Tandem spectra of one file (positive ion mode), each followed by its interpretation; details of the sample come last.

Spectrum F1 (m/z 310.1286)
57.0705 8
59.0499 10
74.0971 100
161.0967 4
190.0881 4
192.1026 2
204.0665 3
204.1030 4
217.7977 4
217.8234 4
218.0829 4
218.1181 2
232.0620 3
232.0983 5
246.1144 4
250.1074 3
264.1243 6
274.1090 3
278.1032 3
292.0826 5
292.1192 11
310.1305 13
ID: Likely formula C15H19NO6 ([M+H]+, ion C15H20NO6+). Elutes at 185 s.
Assigned peaks: m/z 310.1305 C15H20NO6+ (precursor); m/z 292.1192 C15H18NO5+ loss of H2O; m/z 264.1243 C14H18NO4+ loss of CH2O2; m/z 246.1144 C14H16NO3+ loss of CH2O2 + H2O; m/z 232.0983 C13H14NO3+ loss of C2H6O3; m/z 204.1030 C12H14NO2+ loss of C3H6O4; m/z 74.0971 C4H12N+; m/z 59.0499 C3H7O+; m/z 57.0705 C4H9+

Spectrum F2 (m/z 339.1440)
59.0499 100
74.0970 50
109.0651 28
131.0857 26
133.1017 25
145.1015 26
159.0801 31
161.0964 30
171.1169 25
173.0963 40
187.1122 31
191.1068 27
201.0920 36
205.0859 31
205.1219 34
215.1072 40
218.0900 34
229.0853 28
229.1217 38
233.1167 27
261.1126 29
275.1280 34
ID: Likely formula C17H22O7 ([M+H]+, ion C17H23O7+). Elutes at 254 s.
Assigned peaks: m/z 275.1280 C16H19O4+ loss of CH2O2 + H2O; m/z 261.1126 C15H17O4+ loss of C2H6O3; m/z 215.1072 C14H15O2+ loss of C3H8O5; m/z 205.0859 C12H13O3+ loss of C5H10O4; m/z 201.0920 C13H13O2+ loss of C4H10O5; m/z 191.1068 C12H15O2+ loss of C5H8O5; m/z 187.1122 C13H15O+ loss of C4H8O6; m/z 173.0963 C12H13O+ loss of C5H10O6; m/z 171.1169 C13H15+ loss of C4H8O7; m/z 161.0964 C11H13O+ loss of C6H10O6; m/z 159.0801 C11H11O+ loss of C6H12O6; m/z 145.1015 C11H13+ loss of C6H10O7; m/z 133.1017 C10H13+; m/z 131.0857 C10H11+; m/z 109.0651 C7H9O+; m/z 59.0499 C3H7O+

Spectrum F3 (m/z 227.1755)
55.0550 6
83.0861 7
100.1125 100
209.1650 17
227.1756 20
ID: Composition C12H23N2O2+; not identified further. Elutes at 132 s.
Assigned peaks: m/z 227.1756 C12H23N2O2+ (precursor); m/z 209.1650 C12H21N2O+ loss of H2O; m/z 100.1125 C6H14N+ loss of C6H9NO2; m/z 83.0861 C6H11+ loss of C6H12N2O2; m/z 55.0550 C4H7+ loss of C8H16N2O2

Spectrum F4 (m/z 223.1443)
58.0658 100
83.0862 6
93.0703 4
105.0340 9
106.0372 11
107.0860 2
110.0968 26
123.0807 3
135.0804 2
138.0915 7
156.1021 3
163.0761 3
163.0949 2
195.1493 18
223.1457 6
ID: Composition C12H19N2O2+; not identified further. Elutes at 310 s.
Assigned peaks: m/z 223.1457 C12H19N2O2+ (precursor); m/z 195.1493 C11H19N2O+ loss of CO; m/z 138.0915 C8H12NO+ loss of C4H7NO; m/z 110.0968 C7H12N+ loss of C5H7NO2; m/z 105.0340 C7H5O+ loss of C5H14N2O; m/z 93.0703 C7H9+ loss of C5H10N2O2; m/z 83.0862 C6H11+ loss of C6H8N2O2; m/z 58.0658 C3H8N+ loss of C9H11NO2

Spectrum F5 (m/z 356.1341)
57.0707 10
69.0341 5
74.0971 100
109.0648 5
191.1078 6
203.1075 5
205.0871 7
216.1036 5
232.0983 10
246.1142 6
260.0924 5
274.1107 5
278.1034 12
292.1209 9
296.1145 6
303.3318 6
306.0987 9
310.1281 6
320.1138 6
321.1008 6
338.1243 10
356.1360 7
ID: Composition C16H22NO8+; not identified further. Elutes at 196 s.
Assigned peaks: m/z 356.1360 C16H22NO8+ (precursor); m/z 338.1243 C16H20NO7+ loss of H2O; m/z 320.1138 C16H18NO6+ loss of 2 H2O; m/z 306.0987 C15H16NO6+ loss of CH6O2; m/z 296.1145 C14H18NO6+ loss of C2H4O2; m/z 278.1034 C14H16NO5+ loss of C2H6O3; m/z 260.0924 C14H14NO4+ loss of C2H8O4; m/z 246.1142 C14H16NO3+ loss of C2H6O5; m/z 232.0983 C13H14NO3+ loss of C3H8O5; m/z 216.1036 C13H14NO2+ loss of C3H8O6; m/z 205.0871 C12H13O3+ loss of C4H9NO5; m/z 203.1075 C13H15O2+ loss of C3H7NO6; m/z 191.1078 C12H15O2+ loss of C4H7NO6; m/z 109.0648 C7H9O+; m/z 74.0971 C4H12N+; m/z 69.0341 C4H5O+; m/z 57.0707 C4H9+

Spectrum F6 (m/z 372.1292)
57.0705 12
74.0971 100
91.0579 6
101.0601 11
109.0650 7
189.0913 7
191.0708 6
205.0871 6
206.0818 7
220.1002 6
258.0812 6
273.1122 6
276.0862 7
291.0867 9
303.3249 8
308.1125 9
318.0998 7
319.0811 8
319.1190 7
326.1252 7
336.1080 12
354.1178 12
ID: Composition C16H22NO9+; not identified further. Elutes at 129 s.
Assigned peaks: m/z 326.1252 C15H20NO7+ loss of CH2O2; m/z 291.0867 C15H15O6+ loss of CH7NO3; m/z 206.0818 C11H12NO3+ loss of C5H10O6; m/z 205.0871 C12H13O3+ loss of C4H9NO6; m/z 191.0708 C11H11O3+ loss of C5H11NO6; m/z 189.0913 C12H13O2+ loss of C4H9NO7; m/z 109.0650 C7H9O+; m/z 101.0601 C5H9O2+; m/z 74.0971 C4H12N+; m/z 57.0705 C4H9+

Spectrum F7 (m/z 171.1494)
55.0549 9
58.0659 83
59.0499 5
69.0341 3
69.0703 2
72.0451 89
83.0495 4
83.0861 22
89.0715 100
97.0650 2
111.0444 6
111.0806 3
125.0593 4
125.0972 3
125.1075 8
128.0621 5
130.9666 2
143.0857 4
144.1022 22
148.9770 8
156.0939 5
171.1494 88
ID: Likely formula C9H18N2O ([M+H]+, ion C9H19N2O+). Elutes at 119 s.
Assigned peaks: m/z 171.1494 C9H19N2O+ (precursor); m/z 125.1075 C7H13N2+ loss of C2H6O; m/z 89.0715 C3H9N2O+ loss of C6H10; m/z 83.0861 C6H11+ loss of C3H8N2O; m/z 83.0495 C5H7O+ loss of C4H12N2; m/z 72.0451 C3H6NO+ loss of C6H13N; m/z 59.0499 C3H7O+ loss of C6H12N2; m/z 58.0659 C3H8N+ loss of C6H11NO; m/z 55.0549 C4H7+ loss of C5H12N2O
Ranked candidates for C9H18N2O [M+H]+: 3-Cyclohexyl-1,1-dimethylurea, CN(C)C(=O)NC1CCCCC1 43%; something else 57%

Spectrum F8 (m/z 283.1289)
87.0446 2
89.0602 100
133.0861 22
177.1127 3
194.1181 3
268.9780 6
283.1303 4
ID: Composition C13H19N2O5+; not identified further. Elutes at 128 s.
Assigned peaks: m/z 283.1303 C13H19N2O5+ (precursor); m/z 133.0861 C6H13O3+ loss of C7H6N2O2; m/z 89.0602 C4H9O2+ loss of C9H10N2O3

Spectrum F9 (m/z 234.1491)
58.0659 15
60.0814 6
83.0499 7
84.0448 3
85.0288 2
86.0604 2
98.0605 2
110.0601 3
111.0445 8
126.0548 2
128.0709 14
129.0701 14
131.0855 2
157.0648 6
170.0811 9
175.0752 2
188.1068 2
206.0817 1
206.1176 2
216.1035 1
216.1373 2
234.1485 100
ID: Composition C14H20NO2+; not identified further. Elutes at 101 s.
Assigned peaks: m/z 234.1485 C14H20NO2+ (precursor); m/z 206.1176 C12H16NO2+ loss of C2H4; m/z 188.1068 C12H14NO+ loss of C2H6O; m/z 175.0752 C11H11O2+ loss of C3H9N; m/z 157.0648 C11H9O+ loss of C3H11NO; m/z 131.0855 C10H11+ loss of C4H9NO2; m/z 129.0701 C10H9+ loss of C4H11NO2; m/z 128.0709 C6H10NO2+ loss of C8H10; m/z 126.0548 C6H8NO2+ loss of C8H12; m/z 111.0445 C6H7O2+ loss of C8H13N; m/z 110.0601 C6H8NO+ loss of C8H12O; m/z 98.0605 C5H8NO+ loss of C9H12O; m/z 86.0604 C4H8NO+ loss of C10H12O; m/z 85.0288 C4H5O2+ loss of C10H15N; m/z 84.0448 C4H6NO+ loss of C10H14O; m/z 83.0499 C5H7O+ loss of C9H13NO; m/z 60.0814 C3H10N+ loss of C11H10O2; m/z 58.0659 C3H8N+ loss of C11H12O2

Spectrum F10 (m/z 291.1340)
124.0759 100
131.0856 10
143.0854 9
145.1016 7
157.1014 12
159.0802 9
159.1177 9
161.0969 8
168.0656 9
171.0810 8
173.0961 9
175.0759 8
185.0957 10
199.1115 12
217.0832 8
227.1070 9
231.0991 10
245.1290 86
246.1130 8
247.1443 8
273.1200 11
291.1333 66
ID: Likely formula C15H18N2O4 ([M+H]+, ion C15H19N2O4+). Elutes at 201 s.
Assigned peaks: m/z 291.1333 C15H19N2O4+ (precursor); m/z 247.1443 C14H19N2O2+ loss of CO2; m/z 246.1130 C14H16NO3+ loss of CH3NO; m/z 245.1290 C14H17N2O2+ loss of CH2O2; m/z 175.0759 C11H11O2+ loss of C4H8N2O2; m/z 173.0961 C12H13O+ loss of C3H6N2O3; m/z 171.0810 C12H11O+ loss of C3H8N2O3; m/z 168.0656 C8H10NO3+ loss of C7H9NO; m/z 161.0969 C11H13O+ loss of C4H6N2O3; m/z 159.1177 C12H15+ loss of C3H4N2O4; m/z 159.0802 C11H11O+ loss of C4H8N2O3; m/z 157.1014 C12H13+ loss of C3H6N2O4; m/z 145.1016 C11H13+ loss of C4H6N2O4; m/z 143.0854 C11H11+ loss of C4H8N2O4; m/z 131.0856 C10H11+ loss of C5H8N2O4; m/z 124.0759 C7H10NO+ loss of C8H9NO3

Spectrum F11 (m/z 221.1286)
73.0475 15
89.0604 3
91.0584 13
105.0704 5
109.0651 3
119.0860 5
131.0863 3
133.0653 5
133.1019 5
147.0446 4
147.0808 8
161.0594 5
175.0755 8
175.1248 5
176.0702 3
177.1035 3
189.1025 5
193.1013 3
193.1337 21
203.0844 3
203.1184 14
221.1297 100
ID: Composition C12H17N2O2+; not identified further. Elutes at 104 s.
Assigned peaks: m/z 221.1297 C12H17N2O2+ (precursor); m/z 203.1184 C12H15N2O+ loss of H2O; m/z 193.1337 C11H17N2O+ loss of CO; m/z 189.1025 C11H13N2O+ loss of CH4O; m/z 177.1035 C10H13N2O+ loss of C2H4O; m/z 175.0755 C11H11O2+ loss of CH6N2; m/z 161.0594 C10H9O2+ loss of C2H8N2; m/z 147.0808 C10H11O+ loss of C2H6N2O; m/z 147.0446 C9H7O2+ loss of C3H10N2; m/z 133.1019 C10H13+ loss of C2H4N2O2; m/z 133.0653 C9H9O+ loss of C3H8N2O; m/z 131.0863 C10H11+ loss of C2H6N2O2; m/z 119.0860 C9H11+ loss of C3H6N2O2; m/z 109.0651 C7H9O+ loss of C5H8N2O; m/z 105.0704 C8H9+ loss of C4H8N2O2

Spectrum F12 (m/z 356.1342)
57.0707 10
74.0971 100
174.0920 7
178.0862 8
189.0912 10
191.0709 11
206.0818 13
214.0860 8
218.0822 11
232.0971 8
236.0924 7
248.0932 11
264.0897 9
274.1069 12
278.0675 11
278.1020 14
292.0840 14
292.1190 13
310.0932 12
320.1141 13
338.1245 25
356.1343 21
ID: Likely formula C16H21NO8 ([M+H]+, ion C16H22NO8+). Elutes at 125 s.
Assigned peaks: m/z 356.1343 C16H22NO8+ (precursor); m/z 338.1245 C16H20NO7+ loss of H2O; m/z 320.1141 C16H18NO6+ loss of 2 H2O; m/z 310.0932 C14H16NO7+ loss of C2H6O; m/z 292.1190 C15H18NO5+ loss of CH2O2 + H2O; m/z 278.0675 C13H12NO6+ loss of C3H10O2; m/z 248.0932 C13H14NO4+ loss of C3H8O4; m/z 236.0924 C12H14NO4+ loss of C4H8O4; m/z 232.0971 C13H14NO3+ loss of C3H8O5; m/z 218.0822 C12H12NO3+ loss of C4H10O5; m/z 206.0818 C11H12NO3+ loss of C5H10O5; m/z 191.0709 C11H11O3+ loss of C5H11NO5; m/z 189.0912 C12H13O2+ loss of C4H9NO6; m/z 178.0862 C10H12NO2+ loss of C6H10O6; m/z 174.0920 C11H12NO+ loss of C5H10O7; m/z 74.0971 C4H12N+; m/z 57.0707 C4H9+
Ranked candidates for C16H21NO8 [M+H]+: O=Cc1c2c(cn1CCCC(=O)O)C1OC(CO)(C2)OC1C(O)CO 11%; COc1cc(OC)cc(C2=NOC3(C2)OC(CO)C(O)C(O)C3O)c1 3%; something else 86%

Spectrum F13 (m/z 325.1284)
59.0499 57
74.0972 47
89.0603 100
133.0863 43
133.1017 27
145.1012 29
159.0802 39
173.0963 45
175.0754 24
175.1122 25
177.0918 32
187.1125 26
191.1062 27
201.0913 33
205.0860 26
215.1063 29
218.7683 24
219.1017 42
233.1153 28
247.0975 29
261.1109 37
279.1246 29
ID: Likely formula C16H20O7 ([M+H]+, ion C16H21O7+). Elutes at 228 s.
Assigned peaks: m/z 279.1246 C15H19O5+ loss of CH2O2; m/z 247.0975 C14H15O4+ loss of C2H6O3; m/z 219.1017 C13H15O3+ loss of C3H6O4; m/z 205.0860 C12H13O3+ loss of C4H8O4; m/z 201.0913 C13H13O2+ loss of C3H8O5; m/z 187.1125 C13H15O+ loss of C3H6O6; m/z 177.0918 C11H13O2+ loss of C5H8O5; m/z 175.1122 C12H15O+ loss of C4H6O6; m/z 175.0754 C11H11O2+ loss of C5H10O5; m/z 173.0963 C12H13O+ loss of C4H8O6; m/z 159.0802 C11H11O+ loss of C5H10O6; m/z 145.1012 C11H13+ loss of C5H8O7; m/z 133.1017 C10H13+ loss of C6H8O7; m/z 133.0863 C6H13O3+ loss of C10H8O4; m/z 89.0603 C4H9O2+; m/z 59.0499 C3H7O+
Ranked candidates for C16H20O7 [M+H]+: CC(C)(O)C1C2C(=O)OC1C1(C)OC(=O)C34OC3CC2(O)C14C 10%; something else 90%

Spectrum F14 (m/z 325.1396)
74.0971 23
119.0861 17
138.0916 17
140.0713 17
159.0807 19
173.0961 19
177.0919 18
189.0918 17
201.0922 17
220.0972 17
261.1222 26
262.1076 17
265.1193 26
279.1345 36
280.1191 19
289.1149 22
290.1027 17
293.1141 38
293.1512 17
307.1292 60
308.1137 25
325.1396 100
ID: Composition C15H21N2O6+; not identified further. Elutes at 128 s.
Assigned peaks: m/z 325.1396 C15H21N2O6+ (precursor); m/z 308.1137 C15H18NO6+ loss of NH3; m/z 307.1292 C15H19N2O5+ loss of H2O; m/z 293.1141 C14H17N2O5+ loss of CH4O; m/z 290.1027 C15H16NO5+ loss of H2O + NH3; m/z 280.1191 C14H18NO5+ loss of CH3NO; m/z 279.1345 C14H19N2O4+ loss of CH2O2; m/z 265.1193 C13H17N2O4+ loss of C2H4O2; m/z 262.1076 C14H16NO4+ loss of CH5NO2; m/z 220.0972 C12H14NO3+ loss of C3H7NO3; m/z 201.0922 C13H13O2+ loss of C2H8N2O4; m/z 189.0918 C12H13O2+ loss of C3H8N2O4; m/z 177.0919 C11H13O2+ loss of C4H8N2O4; m/z 173.0961 C12H13O+ loss of C3H8N2O5; m/z 159.0807 C11H11O+ loss of C4H10N2O5; m/z 140.0713 C7H10NO2+ loss of C8H11NO4; m/z 138.0916 C8H12NO+ loss of C7H9NO5; m/z 119.0861 C9H11+; m/z 74.0971 C4H12N+
Ranked candidates for C15H17NO6 [M+NH4]+: CC1C(=O)C=C2C13CC(NC(=O)C3O)C1(O)C(=O)OCC21C 6%; CC1C(=O)C=C2C13CC(OC(=O)C3O)C1(O)C(=O)NCC21C 5%; something else 89%

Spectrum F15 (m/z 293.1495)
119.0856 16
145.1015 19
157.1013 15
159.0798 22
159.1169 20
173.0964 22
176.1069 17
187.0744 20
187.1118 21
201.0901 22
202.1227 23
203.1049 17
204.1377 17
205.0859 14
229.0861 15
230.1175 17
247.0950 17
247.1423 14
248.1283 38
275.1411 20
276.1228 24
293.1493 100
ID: Composition C15H21N2O4+; not identified further. Elutes at 182 s.
Assigned peaks: m/z 293.1493 C15H21N2O4+ (precursor); m/z 275.1411 C15H19N2O3+ loss of H2O; m/z 248.1283 C14H18NO3+ loss of CH3NO; m/z 230.1175 C14H16NO2+ loss of CH5NO2; m/z 229.0861 C14H13O3+ loss of CH8N2O; m/z 205.0859 C12H13O3+ loss of C3H8N2O; m/z 202.1227 C13H16NO+ loss of C2H5NO3; m/z 187.1118 C13H15O+ loss of C2H6N2O3; m/z 176.1069 C11H14NO+ loss of C4H7NO3; m/z 173.0964 C12H13O+ loss of C3H8N2O3; m/z 159.1169 C12H15+ loss of C3H6N2O4; m/z 157.1013 C12H13+ loss of C3H8N2O4; m/z 145.1015 C11H13+ loss of C4H8N2O4; m/z 119.0856 C9H11+ loss of C6H10N2O4
Ranked candidates for C15H20N2O4 [M+H]+: Bripiodionen, CC(C)C1OC(=C2C(=O)C(CC(N)=O)N=C2O)C=CC1C 16%; Epiderstatin, CC1CC(C)C(O)=NC1=CC(=O)CC1CC(=O)N=C(O)C1 13%; CC1CC(C)C(O)=C(C(=N)CC2CC(=O)NC(=O)C2)C1=O 4%; something else 67%

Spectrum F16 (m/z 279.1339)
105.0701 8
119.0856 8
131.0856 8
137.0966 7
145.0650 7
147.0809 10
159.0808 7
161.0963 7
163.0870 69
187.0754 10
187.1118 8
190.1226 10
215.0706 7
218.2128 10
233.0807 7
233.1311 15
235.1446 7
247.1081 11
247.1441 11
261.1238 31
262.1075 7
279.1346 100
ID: Best ion formula, uncertain: C14H19N2O4+. Elutes at 135 s.
Assigned peaks: m/z 279.1346 C14H19N2O4+ (precursor); m/z 262.1075 C14H16NO4+ loss of NH3; m/z 261.1238 C14H17N2O3+ loss of H2O; m/z 247.1081 C13H15N2O3+ loss of CH4O; m/z 235.1446 C13H19N2O2+ loss of CO2; m/z 215.0706 C13H11O3+ loss of CH8N2O; m/z 190.1226 C12H16NO+ loss of C2H3NO3; m/z 187.1118 C13H15O+ loss of CH4N2O3; m/z 187.0754 C12H11O2+ loss of C2H8N2O2; m/z 163.0870 C9H11N2O+ loss of C5H8O3; m/z 161.0963 C11H13O+ loss of C3H6N2O3; m/z 159.0808 C11H11O+ loss of C3H8N2O3; m/z 147.0809 C10H11O+ loss of C4H8N2O3; m/z 145.0650 C10H9O+ loss of C4H10N2O3; m/z 137.0966 C9H13O+ loss of C5H6N2O3; m/z 131.0856 C10H11+ loss of C4H8N2O4; m/z 119.0856 C9H11+ loss of C5H8N2O4; m/z 105.0701 C8H9+ loss of C6H10N2O4

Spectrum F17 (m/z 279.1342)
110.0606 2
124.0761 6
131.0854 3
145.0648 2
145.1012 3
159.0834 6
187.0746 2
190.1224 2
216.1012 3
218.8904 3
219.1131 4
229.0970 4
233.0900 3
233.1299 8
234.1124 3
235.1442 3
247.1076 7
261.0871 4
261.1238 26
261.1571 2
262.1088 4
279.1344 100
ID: Composition C14H19N2O4+; not identified further. Elutes at 110 s.
Assigned peaks: m/z 279.1344 C14H19N2O4+ (precursor); m/z 262.1088 C14H16NO4+ loss of NH3; m/z 261.1238 C14H17N2O3+ loss of H2O; m/z 235.1442 C13H19N2O2+ loss of CO2; m/z 234.1124 C13H16NO3+ loss of CH3NO; m/z 233.1299 C13H17N2O2+ loss of CH2O2; m/z 219.1131 C12H15N2O2+ loss of C2H4O2; m/z 190.1224 C12H16NO+ loss of C2H3NO3; m/z 145.1012 C11H13+ loss of C3H6N2O4; m/z 145.0648 C10H9O+ loss of C4H10N2O3; m/z 131.0854 C10H11+ loss of C4H8N2O4; m/z 124.0761 C7H10NO+ loss of C7H9NO3; m/z 110.0606 C6H8NO+ loss of C8H11NO3

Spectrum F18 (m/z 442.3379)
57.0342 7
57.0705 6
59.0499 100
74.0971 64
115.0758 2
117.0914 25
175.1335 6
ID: Composition C21H48NO8+; not identified further. Likely class: Organooxygen compounds. Elutes at 372 s.
Assigned peaks: m/z 175.1335 C9H19O3+; m/z 117.0914 C6H13O2+; m/z 59.0499 C3H7O+; m/z 57.0705 C4H9+; m/z 57.0342 C3H5O+

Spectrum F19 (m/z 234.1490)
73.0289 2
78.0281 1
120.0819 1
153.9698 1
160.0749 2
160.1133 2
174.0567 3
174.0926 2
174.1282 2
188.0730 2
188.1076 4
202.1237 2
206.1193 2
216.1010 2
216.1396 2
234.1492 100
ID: Composition C14H20NO2+; not identified further. Elutes at 113 s.
Assigned peaks: m/z 234.1492 C14H20NO2+ (precursor); m/z 216.1396 C14H18NO+ loss of H2O; m/z 206.1193 C12H16NO2+ loss of C2H4; m/z 202.1237 C13H16NO+ loss of CH4O; m/z 188.1076 C12H14NO+ loss of C2H6O; m/z 174.1282 C12H16N+ loss of C2H4O2; m/z 174.0926 C11H12NO+ loss of C3H8O; m/z 160.1133 C11H14N+ loss of C3H6O2; m/z 120.0819 C8H10N+ loss of C6H10O2; m/z 73.0289 C3H5O2+ loss of C11H15N

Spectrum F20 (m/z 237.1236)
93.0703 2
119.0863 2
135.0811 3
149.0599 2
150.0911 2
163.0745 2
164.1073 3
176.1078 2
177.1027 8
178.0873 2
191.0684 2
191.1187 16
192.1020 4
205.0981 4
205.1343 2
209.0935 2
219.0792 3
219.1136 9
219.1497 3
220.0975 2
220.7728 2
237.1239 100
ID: Composition C12H17N2O3+; not identified further. Elutes at 100 s.
Assigned peaks: m/z 237.1239 C12H17N2O3+ (precursor); m/z 220.0975 C12H14NO3+ loss of NH3; m/z 219.1136 C12H15N2O2+ loss of H2O; m/z 209.0935 C10H13N2O3+ loss of C2H4; m/z 205.0981 C11H13N2O2+ loss of CH4O; m/z 192.1020 C11H14NO2+ loss of CH3NO; m/z 191.1187 C11H15N2O+ loss of CH2O2; m/z 178.0873 C10H12NO2+ loss of C2H5NO; m/z 177.1027 C10H13N2O+ loss of C2H4O2; m/z 176.1078 C11H14NO+ loss of CH3NO2; m/z 164.1073 C10H14NO+ loss of C2H3NO2; m/z 150.0911 C9H12NO+ loss of C3H5NO2; m/z 149.0599 C9H9O2+ loss of C3H8N2O; m/z 135.0811 C9H11O+ loss of C3H6N2O2; m/z 119.0863 C9H11+ loss of C3H6N2O3; m/z 93.0703 C7H9+ loss of C5H8N2O3

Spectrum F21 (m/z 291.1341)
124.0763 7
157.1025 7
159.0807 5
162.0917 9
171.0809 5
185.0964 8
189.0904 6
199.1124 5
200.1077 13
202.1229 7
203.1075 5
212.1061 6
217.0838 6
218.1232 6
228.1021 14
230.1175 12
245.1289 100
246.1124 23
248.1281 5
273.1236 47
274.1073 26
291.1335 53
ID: Composition C15H19N2O4+; not identified further. Elutes at 195 s.
Assigned peaks: m/z 291.1335 C15H19N2O4+ (precursor); m/z 273.1236 C15H17N2O3+ loss of H2O; m/z 245.1289 C14H17N2O2+ loss of CH2O2; m/z 230.1175 C14H16NO2+ loss of CH3NO2; m/z 228.1021 C14H14NO2+ loss of CH5NO2; m/z 203.1075 C13H15O2+ loss of C2H4N2O2; m/z 202.1229 C13H16NO+ loss of C2H3NO3; m/z 200.1077 C13H14NO+ loss of C2H5NO3; m/z 199.1124 C14H15O+ loss of CH4N2O3; m/z 185.0964 C13H13O+ loss of C2H6N2O3; m/z 171.0809 C12H11O+ loss of C3H8N2O3; m/z 162.0917 C10H12NO+ loss of C5H7NO3; m/z 159.0807 C11H11O+ loss of C4H8N2O3; m/z 157.1025 C12H13+ loss of C3H6N2O4; m/z 124.0763 C7H10NO+ loss of C8H9NO3

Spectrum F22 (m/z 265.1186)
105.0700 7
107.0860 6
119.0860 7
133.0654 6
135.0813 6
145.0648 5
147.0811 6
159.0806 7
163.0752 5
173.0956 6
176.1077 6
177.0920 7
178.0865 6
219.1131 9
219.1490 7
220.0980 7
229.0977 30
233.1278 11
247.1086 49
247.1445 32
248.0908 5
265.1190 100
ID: Composition C13H17N2O4+; not identified further. Elutes at 120 s.
Assigned peaks: m/z 265.1190 C13H17N2O4+ (precursor); m/z 247.1086 C13H15N2O3+ loss of H2O; m/z 229.0977 C13H13N2O2+ loss of 2 H2O; m/z 220.0980 C12H14NO3+ loss of CH3NO; m/z 219.1131 C12H15N2O2+ loss of CH2O2; m/z 178.0865 C10H12NO2+ loss of C3H5NO2; m/z 177.0920 C11H13O2+ loss of C2H4N2O2; m/z 176.1077 C11H14NO+ loss of C2H3NO3; m/z 163.0752 C10H11O2+ loss of C3H6N2O2; m/z 159.0806 C11H11O+ loss of C2H6N2O3; m/z 147.0811 C10H11O+ loss of C3H6N2O3; m/z 145.0648 C10H9O+ loss of C3H8N2O3; m/z 135.0813 C9H11O+ loss of C4H6N2O3; m/z 133.0654 C9H9O+ loss of C4H8N2O3; m/z 119.0860 C9H11+ loss of C4H6N2O4; m/z 107.0860 C8H11+ loss of C5H6N2O4; m/z 105.0700 C8H9+ loss of C5H8N2O4

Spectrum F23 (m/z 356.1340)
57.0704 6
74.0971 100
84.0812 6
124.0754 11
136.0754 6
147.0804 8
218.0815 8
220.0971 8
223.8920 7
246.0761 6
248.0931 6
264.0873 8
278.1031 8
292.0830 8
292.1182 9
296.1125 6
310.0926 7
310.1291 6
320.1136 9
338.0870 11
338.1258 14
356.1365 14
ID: Composition C16H22NO8+; not identified further. Elutes at 134 s.
Assigned peaks: m/z 356.1365 C16H22NO8+ (precursor); m/z 320.1136 C16H18NO6+ loss of 2 H2O; m/z 310.1291 C15H20NO6+ loss of CH2O2; m/z 310.0926 C14H16NO7+ loss of C2H6O; m/z 292.1182 C15H18NO5+ loss of CH2O2 + H2O; m/z 292.0830 C14H14NO6+ loss of C2H8O2; m/z 278.1031 C14H16NO5+ loss of C2H6O3; m/z 264.0873 C13H14NO5+ loss of C3H8O3; m/z 248.0931 C13H14NO4+ loss of C3H8O4; m/z 246.0761 C13H12NO4+ loss of C3H10O4; m/z 220.0971 C12H14NO3+ loss of C4H8O5; m/z 218.0815 C12H12NO3+ loss of C4H10O5; m/z 147.0804 C10H11O+; m/z 136.0754 C8H10NO+; m/z 124.0754 C7H10NO+; m/z 84.0812 C5H10N+; m/z 74.0971 C4H12N+; m/z 57.0704 C4H9+

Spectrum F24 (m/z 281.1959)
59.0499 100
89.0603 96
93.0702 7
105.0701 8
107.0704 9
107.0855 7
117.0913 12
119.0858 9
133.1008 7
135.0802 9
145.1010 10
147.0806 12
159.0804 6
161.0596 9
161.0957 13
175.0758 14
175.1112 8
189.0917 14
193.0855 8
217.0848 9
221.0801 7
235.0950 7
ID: Likely formula C13H28O6 ([M+H]+, ion C13H29O6+). Elutes at 203 s.
Assigned peaks: m/z 147.0806 C10H11O+ loss of C3H18O5; m/z 145.1010 C11H13+ loss of C2H16O6; m/z 135.0802 C9H11O+ loss of C4H18O5; m/z 133.1008 C10H13+ loss of C3H16O6; m/z 119.0858 C9H11+ loss of C4H18O6; m/z 117.0913 C6H13O2+ loss of C7H16O4; m/z 107.0855 C8H11+ loss of C5H18O6; m/z 107.0704 C4H11O3+ loss of C9H18O3; m/z 105.0701 C8H9+ loss of C5H20O6; m/z 93.0702 C7H9+ loss of C6H20O6; m/z 89.0603 C4H9O2+ loss of C9H20O4; m/z 59.0499 C3H7O+

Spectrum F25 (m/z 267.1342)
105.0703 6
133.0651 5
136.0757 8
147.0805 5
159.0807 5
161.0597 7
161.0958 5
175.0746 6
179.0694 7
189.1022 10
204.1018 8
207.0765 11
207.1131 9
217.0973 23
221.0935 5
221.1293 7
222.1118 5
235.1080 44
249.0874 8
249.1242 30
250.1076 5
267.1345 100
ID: Composition C13H19N2O4+; not identified further. Elutes at 110 s.
Assigned peaks: m/z 267.1345 C13H19N2O4+ (precursor); m/z 250.1076 C13H16NO4+ loss of NH3; m/z 249.1242 C13H17N2O3+ loss of H2O; m/z 235.1080 C12H15N2O3+ loss of CH4O; m/z 221.1293 C12H17N2O2+ loss of CH2O2; m/z 221.0935 C11H13N2O3+ loss of C2H6O; m/z 217.0973 C12H13N2O2+ loss of CH6O2; m/z 207.1131 C11H15N2O2+ loss of C2H4O2; m/z 207.0765 C10H11N2O3+ loss of C3H8O; m/z 204.1018 C12H14NO2+ loss of CH5NO2; m/z 189.1022 C11H13N2O+ loss of C2H6O3; m/z 161.0958 C11H13O+ loss of C2H6N2O3; m/z 161.0597 C10H9O2+ loss of C3H10N2O2; m/z 159.0807 C11H11O+ loss of C2H8N2O3; m/z 147.0805 C10H11O+ loss of C3H8N2O3; m/z 136.0757 C8H10NO+ loss of C5H9NO3; m/z 133.0651 C9H9O+ loss of C4H10N2O3; m/z 105.0703 C8H9+ loss of C5H10N2O4

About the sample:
Source given for the study: environmental samples
Instrument: Q Exactive HF
Preparation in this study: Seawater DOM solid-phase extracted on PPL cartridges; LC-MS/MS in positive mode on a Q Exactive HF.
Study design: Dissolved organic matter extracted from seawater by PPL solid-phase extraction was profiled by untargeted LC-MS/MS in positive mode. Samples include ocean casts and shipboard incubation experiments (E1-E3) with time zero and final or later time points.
Sample: material: seawater dissolved organic matter; setting: ocean cast 43; method: LC-MS/MS positive mode, Q Exactive HF; extract: PPL solid-phase extraction
Project: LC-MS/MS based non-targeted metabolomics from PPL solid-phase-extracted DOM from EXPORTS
